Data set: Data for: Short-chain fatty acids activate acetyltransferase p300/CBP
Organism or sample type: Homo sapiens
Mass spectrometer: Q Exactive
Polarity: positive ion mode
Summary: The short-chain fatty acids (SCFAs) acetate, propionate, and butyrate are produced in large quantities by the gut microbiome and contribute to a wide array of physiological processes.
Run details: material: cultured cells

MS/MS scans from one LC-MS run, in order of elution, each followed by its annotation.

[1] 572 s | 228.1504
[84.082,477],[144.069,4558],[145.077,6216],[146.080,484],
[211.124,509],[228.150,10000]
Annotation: Ion C14H18N3+, likely [M+H]+ of C14H17N3; structure open. Class: Quinolines and derivatives.
Assigned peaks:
84.082 = C5H10N+
144.069 = C9H8N2+•
145.077 = C9H9N2+ loss of C5H9N
211.124 = C14H15N2+ loss of NH3
228.150 = C14H18N3+ (precursor)

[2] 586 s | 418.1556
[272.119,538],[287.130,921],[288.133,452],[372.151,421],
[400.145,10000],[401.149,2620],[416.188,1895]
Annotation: C17H18F2N9O2+ fits the precursor and fragments; [M+H]+ of C17H17F2N9O2. Structure not assigned.
Assigned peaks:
372.151 = C16H16F2N9+ loss of CH2O2
400.145 = C17H16F2N9O+ loss of H2O

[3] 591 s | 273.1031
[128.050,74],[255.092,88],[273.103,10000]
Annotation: Ion C18H13N2O+, likely [M+H]+ of C18H12N2O; structure open.
Candidates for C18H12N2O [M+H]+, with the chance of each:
C#Cc1ccccc1NC(=O)c1ccc2ccccc2n1 (in silico) (0.14)
not listed (0.86)
Assigned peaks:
128.050 = C9H6N+
255.092 = C18H11N2+ loss of H2O
273.103 = C18H13N2O+ (precursor)

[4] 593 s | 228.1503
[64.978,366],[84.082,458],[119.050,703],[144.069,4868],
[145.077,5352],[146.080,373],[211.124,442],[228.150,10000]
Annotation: Ion C14H18N3+, likely [M+H]+ of C14H17N3; structure open.
Assigned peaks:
84.082 = C5H10N+
144.069 = C9H8N2+•
145.077 = C9H9N2+ loss of C5H9N
211.124 = C14H15N2+ loss of NH3
228.150 = C14H18N3+ (precursor)

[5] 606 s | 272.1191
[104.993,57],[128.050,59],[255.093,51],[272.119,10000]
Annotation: The ion is C18H14N3+.
Assigned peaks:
128.050 = C9H6N+
255.093 = C18H11N2+ loss of NH3
272.119 = C18H14N3+ (precursor)

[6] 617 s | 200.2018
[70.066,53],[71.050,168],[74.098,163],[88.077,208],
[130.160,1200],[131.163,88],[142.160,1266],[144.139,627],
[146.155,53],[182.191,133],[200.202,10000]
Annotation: Ion C12H26NO+, likely [M+H]+ of C12H25NO; structure open.
Candidates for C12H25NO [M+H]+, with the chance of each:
N,N-dibutylbutanamide, CCCCN(CCCC)C(=O)CCC (0.17)
4-(dibutylamino)butanal, CCCCN(CCCC)CCCC=O (0.07)
not listed (0.76)
Assigned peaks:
70.066 = C4H8N+
71.050 = C4H7O+
74.098 = C4H12N+
88.077 = C4H10NO+
130.160 = C8H20N+ loss of C4H6O
142.160 = C9H20N+ loss of C3H6O
144.139 = C8H18NO+ loss of C4H8
146.155 = C8H20NO+ loss of C4H6
182.191 = C12H24N+ loss of H2O
200.202 = C12H26NO+ (precursor)

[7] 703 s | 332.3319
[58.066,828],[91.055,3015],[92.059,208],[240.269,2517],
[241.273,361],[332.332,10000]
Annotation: [M]+ of C23H42N: Benzyl-dimethyl-tetradecylammonium, CCCCCCCCCCCCCC[N+](C)(C)Cc1ccccc1, or an isomer much like it. Class: Benzene and substituted derivatives.
Candidates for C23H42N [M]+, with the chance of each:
Benzyl-dimethyl-tetradecylammonium, CCCCCCCCCCCCCC[N+](C)(C)Cc1ccccc1 (0.97)
not listed (0.03)
Assigned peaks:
58.066 = C3H8N+
91.055 = C7H7+
240.269 = C16H34N+ loss of C7H8
332.332 = C23H42N+ (precursor)
